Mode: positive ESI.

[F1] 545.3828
# Major, 20-100%
67.0549 [C5H7+]; 79.0548 [C6H7+]; 81.0340 [C5H5O+]; 81.0704 [C6H9+]; 91.0546 [C7H7+]; 93.0703 [C7H9+]; 95.0859 [C7H11+]; 105.0701 [C8H9+]; 193.1222 [C12H17O2+]; 211.1326 [C12H19O3+]; 545.3832 [C33H53O6+ (precursor)]
# Minor, 0-20%
55.0550 [C4H7+]; 83.0861 [C6H11+]; 95.0496 [C6H7O+]; 107.0858 [C8H11+]; 119.0856 [C9H11+]; 121.1013 [C9H13+]; 527.3723 [C33H51O5+ (H2O lost)]
Result: Composition C33H53O6+; not identified further. CE 27.5.

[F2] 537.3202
# Major, 20-100%
105.0338 [C7H5O+]; 195.0286 [C9H7O5+]; 255.0648 [C15H11O4+]; 311.1272 [C19H19O4+]; 377.1741 [C24H25O4+ (C9H20O2 lost)]
# Minor, 0-20%
69.8773; 109.0287 [C6H5O2+]; 123.1168 [C9H15+]; 135.1166 [C10H15+]; 163.0390 [C9H7O3+]; 177.0179 [C9H5O4+]; 219.1014 [C13H15O3+]; 243.0650 [C14H11O4+]; 341.2107 [C22H29O3+ (C11H16O3 lost)]; 379.1905 [C24H27O4+ (C9H18O2 lost)]; 395.1850 [C24H27O5+ (C9H18O lost)]; 433.2372 [C28H33O4+ (C5H12O2 lost)]; 445.2373
Result: Ion C33H45O6+, likely [M+H]+ of C33H44O6; structure open. CE 27.5.

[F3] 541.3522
# Major, 20-100%
67.0549 [C5H7+]; 69.0706 [C5H9+]; 79.0548 [C6H7+]; 81.0341 [C5H5O+]; 81.0704 [C6H9+]; 91.0547 [C7H7+]; 93.0703 [C7H9+]; 95.0496 [C6H7O+]; 95.0859 [C7H11+]; 105.0702 [C8H9+]; 119.0856 [C9H11+]; 131.0855 [C10H11+]; 133.1012 [C10H13+]; 275.2003 [C18H27O2+]; 541.3522 [C33H49O6+ (precursor)]
# Minor, 0-20%
83.0860 [C6H11+]; 107.0495 [C7H7O+]; 107.0858 [C8H11+]
Result: Composition C33H49O6+; not identified further. CE 27.5.

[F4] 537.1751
# Major, 20-100%
167.0702 [C9H11O3+]; 481.1126 [C25H21O10+ (C4H8 lost)]; 537.1751 [C29H29O10+ (precursor)]
# Minor, 0-20%
91.0547 [C7H7+]; 109.0650 [C7H9O+]; 137.0596 [C8H9O2+]; 165.0545 [C9H9O3+]; 271.0239; 273.0386 [C14H9O6+]; 285.0393 [C15H9O6+]; 298.0468 [C16H10O6+•]; 299.0552 [C16H11O6+]; 327.0496 [C17H11O7+]; 371.0551; 387.0478; 403.0806 [C23H15O7+ (C6H14O3 lost)]; 463.1012 [C25H19O9+ (C4H10O lost)]; 519.1650 [C29H27O9+ (H2O lost)]
Result: Ion formula probably C29H29O10+. CE 27.5.

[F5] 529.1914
# Major, 20-100%
235.0961 [C13H15O4+]
# Minor, 0-20%
205.0492 [C11H9O4+]; 206.0571 [C11H10O4+•]; 223.0598; 397.1488 [C19H25O9+ (C5H8O4 lost)]
Result: Ion C24H33O13+, likely [M+H]+ of C24H32O13; structure open. CE 27.5.

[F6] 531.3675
# Major, 20-100%
67.0549 [C5H7+]; 79.0548 [C6H7+]; 81.0705 [C6H9+]; 91.0547 [C7H7+]; 93.0703 [C7H9+]; 95.0860 [C7H11+]; 105.0702 [C8H9+]; 107.0857 [C8H11+]; 119.0856 [C9H11+]; 131.0855 [C10H11+]; 133.1010 [C10H13+]; 135.1168 [C10H15+]; 145.1011 [C11H13+]; 159.1167 [C12H15+]; 259.2054 [C18H27O+]; 513.2271; 513.3568 [C32H49O5+ (H2O lost)]; 531.3666 [C32H51O6+ (precursor)]
Result: Composition C32H51O6+; not identified further. CE 27.5.

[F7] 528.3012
# Major, 20-100%
69.0706 [C5H9+]; 89.0602 [C4H9O2+]; 111.1170 [C8H15+]; 129.1274 [C8H17O+]; 199.1691 [C12H23O2+]; 217.1796 [C12H25O3+]
# Minor, 0-20%
55.0550 [C4H7+]; 57.0343 [C3H5O+]; 57.0707 [C4H9+]; 69.0342 [C4H5O+]; 71.0498 [C4H7O+]; 71.0862 [C5H11+]; 73.0290 [C3H5O2+]; 73.0655 [C4H9O+]; 85.0289 [C4H5O2+]; 85.1017 [C6H13+]; 97.0288 [C5H5O2+]; 115.0389 [C5H7O3+]
Result: Ion C23H46NO12+, likely [M+NH4]+ of C23H42O12; structure open. CE 27.5.

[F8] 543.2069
# Major, 20-100%
235.0962 [C13H15O4+]
# Minor, 0-20%
205.0494 [C11H9O4+]; 206.0572 [C11H10O4+•]
Result: Composition C25H35O13+; not identified further. CE 27.5.

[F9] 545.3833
# Major, 20-100%
67.0550 [C5H7+]; 79.0549 [C6H7+]; 81.0341 [C5H5O+]; 81.0705 [C6H9+]; 91.0547 [C7H7+]; 93.0703 [C7H9+]; 95.0860 [C7H11+]; 193.1222 [C12H17O2+]; 211.1327 [C12H19O3+]; 545.3832 [C33H53O6+ (precursor)]
# Minor, 0-20%
55.0550 [C4H7+]; 83.0861 [C6H11+]; 95.0496 [C6H7O+]; 105.0702 [C8H9+]; 107.0859 [C8H11+]; 119.0857 [C9H11+]; 121.1013 [C9H13+]; 527.3730 [C33H51O5+ (H2O lost)]
Result: Composition C33H53O6+; not identified further. CE 27.5.

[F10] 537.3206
# Major, 20-100%
105.0338 [C7H5O+]; 195.0288 [C9H7O5+]; 255.0651 [C15H11O4+]; 311.1275 [C19H19O4+]; 377.1744 [C24H25O4+ (C9H20O2 lost)]
# Minor, 0-20%
69.0705; 109.0287 [C6H5O2+]; 123.1173 [C9H15+]; 163.0394 [C9H7O3+]; 177.0181 [C9H5O4+]; 219.1011 [C13H15O3+]; 243.0666; 341.2105 [C22H29O3+ (C11H16O3 lost)]; 359.2209; 379.1900 [C24H27O4+ (C9H18O2 lost)]; 395.1846 [C24H27O5+ (C9H18O lost)]; 433.2369 [C28H33O4+ (C5H12O2 lost)]; 445.2383
Result: Ion C33H45O6+, likely [M+H]+ of C33H44O6; structure open. CE 27.5.

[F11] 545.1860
# Major, 20-100%
233.0806 [C13H13O4+]; 263.0911 [C14H15O5+]; 383.1331 [C18H23O9+ (C6H10O5 lost)]
# Minor, 0-20%
85.0289; 234.0883 [C13H14O4+•]; 245.0806 [C14H13O4+]; 247.0963 [C14H15O4+]; 258.0899; 261.0756; 273.1117 [C16H17O4+]; 275.0913; 287.0909 [C16H15O5+]; 293.1011; 301.1062 [C17H17O5+]; 317.1016 [C17H17O6+]; 329.1018; 347.1123 [C18H19O7+ (C6H14O7 lost)]; 365.1229 [C18H21O8+ (C6H12O6 lost)]
Result: Ion C24H33O14+, likely [M+H]+ of C24H32O14; structure open. CE 27.5.

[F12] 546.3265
# Major, 20-100%
55.0550 [C4H7+]; 57.0343 [C3H5O+]; 67.0550 [C5H7+]; 79.0548 [C6H7+]; 81.0341 [C5H5O+]; 81.0705 [C6H9+]; 83.0497 [C5H7O+]; 83.0861 [C6H11+]; 91.0547 [C7H7+]; 93.0703 [C7H9+]; 95.0496 [C6H7O+]; 105.0701 [C8H9+]; 129.0547 [C6H9O3+]; 193.1222 [C12H17O2+]; 211.1326 [C12H19O3+]; 285.1692 [C15H25O5+]; 301.1643 [C15H25O6+]; 511.2898 [C27H43O9+ (H2O + NH3 lost)]
Result: Ion C27H48NO10+, likely [M+NH4]+ of C27H44O10; structure open. CE 27.5.

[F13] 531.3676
# Major, 20-100%
165.0546 [C9H9O3+]; 205.0859 [C12H13O3+]; 221.1171 [C13H17O3+]; 223.0963 [C12H15O4+]; 287.1638 [C18H23O3+]; 345.2058 [C21H29O4+ (C11H22O2 lost)]
# Minor, 0-20%
67.0549 [C5H7+]; 69.0706 [C5H9+]; 81.0705 [C6H9+]; 93.0703 [C7H9+]; 107.0857 [C8H11+]; 123.1169 [C9H15+]; 135.1169 [C10H15+]; 163.0755 [C10H11O2+]; 177.0907 [C11H13O2+]; 291.1584 [C17H23O4+]; 357.2053 [C22H29O4+ (C10H22O2 lost)]; 413.2664
Result: Ion formula probably C32H51O6+. CE 27.5.

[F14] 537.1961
# Major, 20-100%
243.0649 [C14H11O4+]; 271.0597 [C15H11O5+]; 289.0703 [C15H13O6+]; 357.1327 [C20H21O6+ (C6H12O6 lost)]; 375.1433 [C20H23O7+ (C6H10O5 lost)]
# Minor, 0-20%
69.0706 [C5H9+]; 153.0179 [C7H5O4+]; 231.0647 [C13H11O4+]; 233.0443 [C12H9O5+]; 259.0598 [C14H11O5+]; 261.0753 [C14H13O5+]; 269.0790; 287.0544 [C15H11O6+]; 311.1272 [C19H19O4+]; 321.1121; 339.1220 [C20H19O5+ (C6H14O7 lost)]; 519.1851 [C26H31O11+ (H2O lost)]; 537.1934 [C26H33O12+ (precursor)]
Result: Composition C26H33O12+; not identified further. CE 27.5.

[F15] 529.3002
# Major, 20-100%
67.0549 [C5H7+]; 69.0706 [C5H9+]; 81.0705 [C6H9+]; 91.0547 [C7H7+]; 93.0703 [C7H9+]; 105.0702 [C8H9+]; 275.2004 [C18H27O2+]; 349.2370 [C21H33O4+ (C6H12O6 lost)]
# Minor, 0-20%
55.0551 [C4H7+]; 79.0548 [C6H7+]; 81.0341 [C5H5O+]; 95.0859 [C7H11+]; 97.0653 [C6H9O+]; 107.0858 [C8H11+]; 119.0857 [C9H11+]; 131.0856 [C10H11+]; 133.1011 [C10H13+]; 145.1006 [C11H13+]
Result: Composition C27H45O10+; not identified further. CE 27.5.
Ranked candidates for C27H44O10 [M+H]+: CCC=CCC1C(=O)C=CC1CCCCCCCC(=O)OCC(O)COC1OC(CO)C(O)C(O)C1O 0.11 | not listed 0.89

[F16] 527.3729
# Major, 20-100%
527.3718 [C33H51O5+ (precursor)]
# Minor, 0-20%
67.0550 [C5H7+]; 79.0548 [C6H7+]; 81.0704 [C6H9+]; 91.0547 [C7H7+]; 93.0703 [C7H9+]; 95.0860 [C7H11+]; 105.0702 [C8H9+]; 107.0858 [C8H11+]; 119.0856 [C9H11+]; 129.0699 [C10H9+]; 131.0855 [C10H11+]; 143.0854 [C11H11+]; 145.1009 [C11H13+]; 157.1011 [C12H13+]; 171.1166 [C13H15+]; 435.3254 [C30H43O2+ (C3H8O3 lost)]; 509.3631 [C33H49O4+ (H2O lost)]
Result: Composition C33H51O5+; not identified further. CE 27.5.

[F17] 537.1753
# Major, 20-100%
243.0286 [C13H7O5+]; 271.0234; 273.0390 [C14H9O6+]; 327.0855 [C18H15O6+]; 537.1752 [C29H29O10+ (precursor)]
# Minor, 0-20%
103.0546 [C8H7+]; 131.0492 [C9H7O+]; 191.0701 [C11H11O3+]; 219.0283 [C11H7O5+]; 231.0282 [C12H7O5+]; 245.0443 [C13H9O5+]; 272.0307; 299.0906 [C17H15O5+]; 451.1031 [C24H19O9+ (C5H10O lost)]; 463.1018 [C25H19O9+ (C4H10O lost)]; 469.1122 [C24H21O10+ (C5H8 lost)]; 481.1119 [C25H21O10+ (C4H8 lost)]; 519.1656 [C29H27O9+ (H2O lost)]
Result: Composition C29H29O10+; not identified further. CE 27.5.

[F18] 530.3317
# Major, 20-100%
67.0549 [C5H7+]; 79.0548 [C6H7+]; 81.0340 [C5H5O+]; 81.0704 [C6H9+]; 83.0861 [C6H11+]; 85.0289 [C4H5O2+]; 91.0546 [C7H7+]; 95.0495 [C6H7O+]; 105.0701 [C8H9+]; 193.1221 [C12H17O2+]; 211.1325 [C12H19O3+]; 267.1586 [C15H23O4+]; 285.1692 [C15H25O5+]; 495.2946 [C27H43O8+ (H2O + NH3 lost)]
# Minor, 0-20%
83.0497 [C5H7O+]; 93.0703 [C7H9+]; 119.0856 [C9H11+]; 175.1115 [C12H15O+]
Result: Ion C27H48NO9+, likely [M+NH4]+ of C27H44O9; structure open. CE 27.5.

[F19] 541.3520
# Major, 20-100%
67.0549 [C5H7+]; 69.0706 [C5H9+]; 79.0548 [C6H7+]; 81.0341 [C5H5O+]; 81.0705 [C6H9+]; 91.0547 [C7H7+]; 93.0703 [C7H9+]; 95.0496 [C6H7O+]; 95.0860 [C7H11+]; 105.0702 [C8H9+]; 119.0856 [C9H11+]; 131.0855 [C10H11+]; 133.1011 [C10H13+]; 275.2003 [C18H27O2+]; 541.3520 [C33H49O6+ (precursor)]
# Minor, 0-20%
55.0550 [C4H7+]; 107.0495 [C7H7O+]; 107.0858 [C8H11+]
Result: Composition C33H49O6+; not identified further. CE 27.5.

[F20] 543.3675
# Major, 20-100%
67.0549 [C5H7+]; 81.0704 [C6H9+]; 543.3674 [C33H51O6+ (precursor)]
# Minor, 0-20%
55.0550 [C4H7+]; 79.0548 [C6H7+]; 91.0547 [C7H7+]; 93.0703 [C7H9+]; 95.0859 [C7H11+]; 97.1016 [C7H13+]; 105.0701 [C8H9+]; 107.0857 [C8H11+]; 109.1013 [C8H13+]; 119.0857 [C9H11+]; 131.0856 [C10H11+]; 143.0855 [C11H11+]; 145.1010 [C11H13+]; 157.1011 [C12H13+]; 525.3568 [C33H49O5+ (H2O lost)]
Result: Composition C33H51O6+; not identified further. CE 27.5.

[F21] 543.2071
# Major, 20-100%
235.0962 [C13H15O4+]
# Minor, 0-20%
205.0493 [C11H9O4+]; 206.0572 [C11H10O4+•]
Result: Composition C25H35O13+; not identified further. CE 27.5.

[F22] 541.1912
# Major, 20-100%
235.0962 [C13H15O4+]
# Minor, 0-20%
205.0493 [C11H9O4+]; 206.0572 [C11H10O4+•]; 541.1935 [C25H33O13+ (precursor)]
Result: Composition C25H33O13+; not identified further. CE 27.5.

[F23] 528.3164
# Major, 20-100%
55.0550 [C4H7+]; 67.0550 [C5H7+]; 79.0548 [C6H7+]; 81.0341 [C5H5O+]; 81.0705 [C6H9+]; 83.0498 [C5H7O+]; 83.0861 [C6H11+]; 91.0547 [C7H7+]; 93.0703 [C7H9+]; 95.0496 [C6H7O+]; 105.0703 [C8H9+]; 119.0857 [C9H11+]; 163.1116 [C11H15O+]; 193.1224 [C12H17O2+]; 211.1328 [C12H19O3+]; 283.1538 [C15H23O5+]; 285.1695 [C15H25O5+]; 493.2796 [C27H41O8+ (H2O + NH3 lost)]
Result: Ion C27H46NO9+, likely [M+NH4]+ of C27H42O9; structure open. CE 27.5.

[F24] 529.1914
# Major, 20-100%
221.0806 [C12H13O4+]
# Minor, 0-20%
205.0493; 206.0572 [C11H10O4+•]
Result: Composition C24H33O13+; not identified further. CE 27.5.

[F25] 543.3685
# Major, 20-100%
67.0550 [C5H7+]; 79.0548 [C6H7+]; 81.0704 [C6H9+]; 93.0703 [C7H9+]; 543.3676 [C33H51O6+ (precursor)]
# Minor, 0-20%
55.0550 [C4H7+]; 83.0861 [C6H11+]; 91.0547 [C7H7+]; 95.0859 [C7H11+]; 97.1016 [C7H13+]; 105.0702 [C8H9+]; 107.0857 [C8H11+]; 117.0701 [C9H9+]; 119.0856 [C9H11+]; 131.0855 [C10H11+]; 145.1010 [C11H13+]; 159.1167 [C12H15+]; 525.3571 [C33H49O5+ (H2O lost)]
Result: Composition C33H51O6+; not identified further. CE 27.5.

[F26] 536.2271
# Major, 20-100%
76.0222 [C2H6NS+]; 81.0341 [C5H5O+]; 84.0450 [C4H6NO+]; 162.0219 [C5H8NO3S+]; 179.0483 [C5H11N2O3S+]; 207.1378 [C13H19O2+]; 211.1327 [C12H19O3+]; 308.0906 [C10H18N3O6S+]
# Minor, 0-20%
58.9957 [C2H3S+]; 69.0343 [C4H5O+]; 107.0857 [C8H11+]; 116.0167 [C4H6NOS+]; 130.0498 [C5H8NO3+]; 144.0112 [C5H6NO2S+]; 165.0545 [C9H9O3+]; 177.0327 [C5H9N2O3S+]; 193.1222 [C12H17O2+]; 233.0588 [C8H13N2O4S+]
Result: Ion C22H38N3O10S+, likely [M+H]+ of C22H37N3O10S; structure open. CE 27.5.

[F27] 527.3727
# Major, 20-100%
165.0546 [C9H9O3+]; 219.1014 [C13H15O3+]; 221.1171 [C13H17O3+]; 237.1119 [C13H17O4+]; 369.2422 [C24H33O3+ (C9H18O2 lost)]
# Minor, 0-20%
69.0706 [C5H9+]; 81.0705 [C6H9+]; 93.0703 [C7H9+]; 95.0860 [C7H11+]; 107.0857 [C8H11+]; 109.1014 [C8H13+]; 121.1012 [C9H13+]; 149.1324 [C11H17+]; 167.0701 [C9H11O3+]; 177.0908 [C11H13O2+]; 205.1947 [C15H25+]; 305.1742 [C18H25O4+]; 441.3000 [C28H41O4+ (C5H10O lost)]
Result: Ion formula probably C33H51O5+. CE 27.5.

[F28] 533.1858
# Major, 20-100%
81.0341 [C5H5O+]; 85.0289 [C4H5O2+]; 97.0287 [C5H5O2+]; 99.0444 [C5H7O2+]; 103.0393 [C4H7O3+]; 109.0286 [C6H5O2+]; 127.0390 [C6H7O3+]; 145.0494 [C6H9O4+]; 227.0911 [C11H15O5+]
# Minor, 0-20%
69.0342 [C4H5O+]; 85.0653 [C5H9O+]; 139.0390 [C7H7O3+]; 153.0545 [C8H9O3+]; 163.0598 [C6H11O5+]; 191.0698 [C11H11O3+]; 209.0809 [C11H13O4+]; 271.0809 [C12H15O7+]; 445.2053
Result: Composition C23H33O14+; not identified further. CE 27.5.

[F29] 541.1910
# Major, 20-100%
235.0961 [C13H15O4+]
# Minor, 0-20%
205.0491 [C11H9O4+]; 206.0571 [C11H10O4+•]; 541.1908 [C25H33O13+ (precursor)]
Result: Composition C25H33O13+; not identified further. CE 27.5.

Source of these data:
Study organism: Hypericum longistylum
Acquired on: Q Exactive
Dataset: Reference metabolome of Hypericum longistylum, several tissues, redundant spectra removed
